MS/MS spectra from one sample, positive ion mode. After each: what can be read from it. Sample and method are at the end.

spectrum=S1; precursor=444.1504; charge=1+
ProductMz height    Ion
114.0915  100
227.1085  6
299.1276  6         C18H19O4+
303.0875  6         C16H15O6+
317.1029  8         C17H17O6+
327.0877  8         C18H15O6+
327.1214  6
335.1137  8         C17H19O7+
345.0974  13        C18H17O7+ (CH9NO4 lost)
345.1340  8
363.1086  20        C18H19O8+ (CH7NO3 lost)
373.0923  12        C19H17O8+ (H9NO3 lost)
373.1300  7
381.1202  10
391.0983  21
391.1413  9
409.1145  30        C19H21O10+ (H2O + NH3 lost)
427.1236  14        C19H23O11+ (NH3 lost)
Result: The ion is C19H26NO11+. Elutes at 163 s.

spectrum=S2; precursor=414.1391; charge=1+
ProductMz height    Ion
114.0915  100
215.1068  16        C14H15O2+
243.1026  17        C15H15O3+
287.0928  19
287.1280  19        C17H19O4+
315.0874  36        C17H15O6+ (CH9NO4 lost)
315.1236  28
333.0977  48        C17H17O7+ (CH7NO3 lost)
333.1337  21
343.1185  20
351.1093  40
361.0901  50
361.1331  34
378.1186  18        C18H20NO8+ (2 H2O lost)
379.0999  60
379.1484  33
397.1138  45        C18H21O10+ (NH3 lost)
397.1594  15
Result: The ion is C18H24NO10+. Elutes at 166 s.

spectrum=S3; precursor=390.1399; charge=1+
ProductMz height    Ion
201.0909  22        C13H13O2+
205.0856  24        C12H13O3+
245.0798  34
247.0968  22        C14H15O4+
249.0759  22        C13H13O5+
263.0919  31        C14H15O5+
273.0754  32        C15H13O5+
291.0864  62        C15H15O6+ (CH9NO4 lost)
291.1223  26
309.0968  79        C15H17O7+ (CH7NO3 lost)
319.0872  41
319.1133  41
327.1080  41        C15H19O8+ (CH5NO2 lost)
337.0914  85        C16H17O8+ (2 H2O + NH3 lost)
337.1284  57
355.1021  100       C16H19O9+ (H2O + NH3 lost)
355.1400  28
373.1125  25        C16H21O10+ (NH3 lost)
Result: The ion is C16H24NO10+. Elutes at 171 s.

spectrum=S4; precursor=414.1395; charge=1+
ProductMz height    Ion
101.0598  26        C5H9O2+
215.1071  25        C14H15O2+
269.1165  27        C17H17O3+
287.0920  34        C16H15O5+
287.1284  30        C17H19O4+
297.1124  29
315.0867  35        C17H15O6+ (CH9NO4 lost)
315.1228  55
333.0972  55        C17H17O7+ (CH7NO3 lost)
333.1343  67
343.1181  51
351.1086  55        C17H19O8+ (CH5NO2 lost)
361.0913  59        C18H17O8+ (2 H2O + NH3 lost)
361.1287  93
379.1027  100       C18H19O9+ (H2O + NH3 lost)
379.1404  90
397.1077  59
397.1532  29
Result: The ion is C18H24NO10+. Elutes at 194 s.

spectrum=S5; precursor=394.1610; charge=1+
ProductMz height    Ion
83.0604   5         C4H7N2+
95.0604   12        C5H7N2+
96.0445   64        C5H6NO+
109.0760  7         C6H9N2+
113.0709  23        C5H9N2O+
114.0550  9         C5H8NO2+
125.0710  49        C6H9N2O+
137.0710  51        C7H9N2O+
138.0550  46        C7H8NO2+
155.0816  100       C7H11N2O2+
167.0817  80        C8H11N2O2+
178.0978  12        C9H12N3O+
179.0819  7         C9H11N2O2+
196.1082  35        C9H14N3O2+
197.0922  80        C9H13N2O3+
238.1189  21        C11H16N3O3+
256.1293  43        C11H18N3O4+
376.1393  4
Result: Ion formula probably C18H24N3O7+. Elutes at 203 s.

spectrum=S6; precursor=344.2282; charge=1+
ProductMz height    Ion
83.0858   13        C6H11+
89.0598   100       C4H9O2+
100.0394  37
100.1121  15
114.0914  25
133.0860  66        C6H13O3+
177.1124  16        C8H17O4+
182.1178  79        C10H16NO2+
200.1281  16
210.1491  26        C12H20NO2+
263.0912  12
291.1227  13
309.0972  17
309.1338  14
309.1808  34
326.2083  25
327.1070  13
327.1968  62
Result: The ion is C14H34NO8+. Elutes at 206 s.

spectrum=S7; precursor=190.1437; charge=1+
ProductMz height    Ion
95.0857   4         C7H11+ (C2H9NO3 lost)
97.0649   12        C6H9O+ (C3H11NO2 lost)
99.0441   100       C5H7O2+ (C4H13NO lost)
109.1013  4
115.0755  45        C6H11O2+ (C3H9NO lost)
117.0546  14        C5H9O3+ (C4H11N lost)
137.0962  5         C9H13O+ (2 H2O + NH3 lost)
155.1068  18        C9H15O2+ (H2O + NH3 lost)
Result: The ion is C9H20NO3+. Elutes at 218 s.

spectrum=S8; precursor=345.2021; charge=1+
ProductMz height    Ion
86.0602   53        C4H8NO+
114.0915  100       C6H12NO+
150.0915  5         C9H12NO+
178.0864  10        C10H12NO2+
196.0973  5         C10H14NO3+
214.1080  8         C10H16NO4+
224.1282  5         C12H18NO3+
242.1388  17        C12H20NO4+
327.1954  3
345.1977  31
Result: Ion C16H29N2O6+, likely [M+H]+ of C16H28N2O6; structure open. Elutes at 226 s.
Possible structures for C16H28N2O6 [M+H]+ (probability): O=C(O)CCCNC(=O)CCCCCCC(=O)NCCCC(=O)O, p=15%; O=C(O)CCCCCNC(=O)CCCCC(=O)NCCCC(=O)O (in silico), p=14%; none of these, p=71%

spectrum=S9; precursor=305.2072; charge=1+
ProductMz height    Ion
114.0914  100       C6H12NO+
214.1436  4
224.1282  5         C12H18NO3+ (C2H11NO2 lost)
242.1388  18        C12H20NO4+ (C2H9NO lost)
260.1495  25        C12H22NO5+ (C2H7N lost)
Result: The ion is C14H29N2O5+. Elutes at 229 s.
Possible structures for C14H25NO5 [M+NH4]+ (probability): O=C(O)CCCCCCC(=O)NCCCCCC(=O)O (in silico), p=12%; none of these, p=88%

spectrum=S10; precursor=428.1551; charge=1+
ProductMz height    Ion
154.0866  25        C8H12NO2+
283.1331  29        C18H19O3+
285.1126  23        C17H17O4+
301.1070  37        C17H17O5+
301.1434  32        C18H21O4+
311.1281  25
319.1189  23        C17H19O6+
329.1021  51        C18H17O6+ (CH9NO4 lost)
329.1390  58
347.1128  77        C18H19O7+ (CH7NO3 lost)
347.1500  43
357.1344  44
365.1211  40
375.1072  63        C19H19O8+ (2 H2O + NH3 lost)
375.1448  68
393.1182  100       C19H21O9+ (H2O + NH3 lost)
393.1564  70
411.1223  63
Result: The ion is C19H26NO10+. Elutes at 233 s.

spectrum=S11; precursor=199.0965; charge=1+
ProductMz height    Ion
79.0545   3
83.0493   3         C5H7O+
93.0700   13
95.0492   69        C6H7O+
97.0649   13
99.0441   26
107.0857  7
111.0805  14
117.0699  5
121.0648  10
123.0805  5
135.0805  39        C9H11O+ (CH2O2 + H2O lost)
139.0754  17        C8H11O2+ (C2H4O2 lost)
145.0652  3
153.0911  19        C9H13O2+ (CH2O2 lost)
163.0755  44        C10H11O2+ (2 H2O lost)
181.0860  100       C10H13O3+ (H2O lost)
199.0980  3         precursor
Result: Level 3: related to the [M+H-2H2O]+ ion of Quinic acid, O=C(O)C1(O)CC(O)C(O)C(O)C1, with +C3H6 (+42.0470 Da). Ion formula C10H15O4+. The link is tentative. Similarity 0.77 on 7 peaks. Elutes at 235 s.

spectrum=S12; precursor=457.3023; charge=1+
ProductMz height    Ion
86.0603   53        C4H8NO+
100.1122  32        C6H14N+
128.0709  12        C6H10NO2+
182.1541  26        C11H20NO+
209.1652  12        C12H21N2O+
210.1492  100       C12H20NO2+
227.1760  12        C12H23N2O2+
228.1601  17        C12H22NO3+
244.2020  20        C12H26N3O2+
330.2396  15        C16H32N3O4+
337.2121  35        C18H29N2O4+
354.2385  13        C18H32N3O4+
404.1409  15
422.1537  19
422.2671  14
439.2901  15
440.2759  12        C22H38N3O6+ (NH3 lost)
457.3020  30        precursor
Result: Ion C22H41N4O6+, likely [M+H]+ of C22H40N4O6; structure open. Elutes at 237 s.
Possible structures for C22H40N4O6 [M+H]+ (probability): NC(=O)CCCCC(=O)NCCCCCCNC(=O)CCCCC(=O)NCCCC(=O)O (in silico), p=16%; none of these, p=84%

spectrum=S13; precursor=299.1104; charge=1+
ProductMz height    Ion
109.0650  2         C7H9O+
127.0370  3         C4H8NaO3+
149.0236  7         C8H5O3+
161.0960  2         C11H13O+
175.1124  1
179.0708  2         C10H11O3+
188.1515  2
193.0497  17        C10H9O4+
195.0628  18        C8H12NaO4+
213.0735  32        C8H14NaO5+ (C4H6O2 lost)
217.1232  2
221.1180  2
235.1334  2
237.0758  24
263.1285  3
281.1381  2
282.1389  3
299.1106  100       precursor
Result: Ion C12H20NaO7+, likely [M+Na]+ of C12H20O7; structure open. Elutes at 306 s.
Possible structures for C12H20O7 [M+Na]+ (probability): 3R-[3R-(3R-Hydroxybutyryloxy)-butyryloxy)buteric acid, CC(O)CC(=O)OC(C)CC(=O)OC(C)CC(=O)O, p=15%; none of these, p=85%

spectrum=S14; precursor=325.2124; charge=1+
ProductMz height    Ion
82.0654   11        C5H8N+
98.0966   4
107.0855  3
110.0601  73        C6H8NO+
159.1168  3
165.0910  3
180.1384  100       C11H18NO+
197.1647  10        C11H21N2O+
205.1231  4         C13H17O2+
233.1167  5         C14H17O3+ (C3H12N2O lost)
243.1377  3
261.1479  3
289.1434  5
307.1190  3
307.1543  4
307.2019  49        C17H27N2O3+ (H2O lost)
325.2110  15        precursor
Result: Ion formula probably C17H29N2O4+. Elutes at 324 s.

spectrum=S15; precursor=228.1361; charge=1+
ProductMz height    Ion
79.0544   7         C6H7+
98.9843   82        H4O4P+
99.0442   5
100.0394  15
100.1122  17
101.1154  15
107.0856  9         C8H11+
127.0156  79        C2H8O4P+
127.0756  9
151.0755  9
155.0468  88        C4H12O4P+ (C4H11N lost)
168.1014  13
183.0782  100       C6H16O4P+ (C2H7N lost)
193.1223  5
196.0967  12
210.1685  9
211.0969  5
214.1078  11
Result: Ion C8H23NO4P+, likely [M+NH4]+ of C8H19O4P; structure open. Elutes at 329 s.
Possible structures for C8H19O4P [M+NH4]+ (probability): butyl diethyl phosphate, CCCCOP(=O)(OCC)OCC, p=40%; diethyl 2-methylpropyl phosphate, CCOP(=O)(OCC)OCC(C)C, p=3%; none of these, p=57%

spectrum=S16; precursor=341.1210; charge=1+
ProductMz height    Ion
81.0701   6         C6H9+
87.0442   9         C4H7O2+
89.0599   75        C4H9O2+
90.0633   3
99.0806   14        C6H11O+
133.0861  38        C6H13O3+
134.0894  2
143.1068  3
151.0966  3
169.0473  17        C6H10NaO4+
171.1493  8
173.0812  8         C8H13O4+
177.1124  8         C8H17O4+
195.0631  9         C8H12NaO4+
195.1230  5         C8H19O5+
269.1356  3
306.1410  2
341.1208  100       precursor
Result: Ion C14H22NaO8+, likely [M+Na]+ of C14H22O8; structure open. Elutes at 338 s.

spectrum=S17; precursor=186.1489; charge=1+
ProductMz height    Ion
79.0544   4         C6H7+
81.0701   6         C6H9+
91.0543   25        C7H7+ (C3H13NO2 lost)
93.0699   22        C7H9+ (C3H11NO2 lost)
95.0492   3
95.0855   78        C7H11+ (C3H9NO2 lost)
100.0757  5
109.1012  85        C8H13+ (C2H7NO2 lost)
112.1120  7         C7H14N+ (C3H6O2 lost)
119.0855  55        C9H11+ (CH9NO2 lost)
124.1121  3         C8H14N+ (C2H6O2 lost)
134.0964  16
136.1121  9         C9H14N+ (CH6O2 lost)
137.0961  100       C9H13O+ (CH7NO lost)
154.1227  35        C9H16NO+ (CH4O lost)
186.1488  100       precursor
Result: Level 3: related to the [M+H]+ ion of gabapentin, NCC1(CC(=O)O)CCCCC1, with +CH2 (+14.0157 Da). So [M+H]+ of C10H19NO2. The scaffold is a hypothesis. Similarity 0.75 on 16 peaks. Elutes at 353 s.

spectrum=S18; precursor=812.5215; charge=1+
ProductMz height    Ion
81.0701   4
87.0442   15        C4H7O2+
89.0598   100       C4H9O2+
99.0806   14        C6H11O+
113.0961  4
131.0705  5         C6H11O3+
133.0860  76        C6H13O3+
143.1069  5         C8H15O2+
177.1122  17        C8H17O4+
221.1389  3
231.1589  4
239.1494  3
Result: Ion C36H78NO18+, likely [M+NH4]+ of C36H74O18; structure open. Elutes at 361 s.
Possible structures for C36H74O18 [M+NH4]+ (probability): CCC(COCCOCCOCCOCCOCCO)(COCCOCCOCCOCCOCCO)COCCOCCOCCOCCOCCO, p=30%; CCC(COCCOCCOCCOCCO)(COCCOCCOCCOCCO)COCCOCCOCCOCCOCCOCCOCCO (in silico), p=5%; CCC(CO)(COCCOCCOCCOCCOCCOCCOCCO)COCCOCCOCCOCCOCCOCCOCCOCCO (in silico), p=4%; none of these, p=61%

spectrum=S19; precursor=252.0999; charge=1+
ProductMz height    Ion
79.0545   6         C6H7+
90.9948   3
93.0700   26        C7H9+
97.0651   3
111.0807  4         C7H11O+
121.0649  24        C8H9O+
134.1046  4
139.0754  12        C8H11O2+
147.0572  73        C7H12ClO+
157.0418  7         C8H10ClO+ (C2H9NO3 lost)
169.1220  4         C10H17O2+ (H2ClNO2 lost)
170.1259  8
175.0522  100       C8H12ClO2+ (C2H7NO2 lost)
175.0742  9
193.0629  6         C8H14ClO3+ (C2H5NO lost)
234.1567  4
235.0735  37        C10H16ClO4+ (NH3 lost)
Result: Ion C10H19ClNO4+, likely [M+NH4]+ of C10H15ClO4; structure open. Elutes at 392 s.

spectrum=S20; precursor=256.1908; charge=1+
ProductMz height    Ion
91.0542   6         C7H7+
105.0700  11        C8H9+
119.0856  8         C9H11+
121.0648  28        C8H9O+
133.1015  10        C10H13+
138.0913  6
145.1014  7         C11H13+
159.1170  27        C12H15+ (C2H11NO3 lost)
161.1327  36        C12H17+ (C2H9NO3 lost)
175.1117  6         C12H15O+ (C2H11NO2 lost)
179.1432  37
185.1329  10        C14H17+ (H9NO3 lost)
193.1225  6
203.1431  58        C14H19O+ (2 H2O + NH3 lost)
221.1177  7
221.1539  100       C14H21O2+ (H2O + NH3 lost)
239.1291  8
239.1646  56        C14H23O3+ (NH3 lost)
Result: Level 3: related to the [M+NH4]+ ion of Isolactarorufin, CC1(C)CC2C(C1)C(C)(O)C13CC1(COC3=O)C2O, with -CO (-27.9949 Da). Ion C14H26NO3+, neutral C14H22O3. The link is tentative. Elutes at 392 s.

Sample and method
Source given for the study: environmental samples
Mass spectrometer: Q Exactive
Material: reef water dissolved organic matter
Setting: coral reef
Title: Moorea2021 Diel PearlJam Recharge
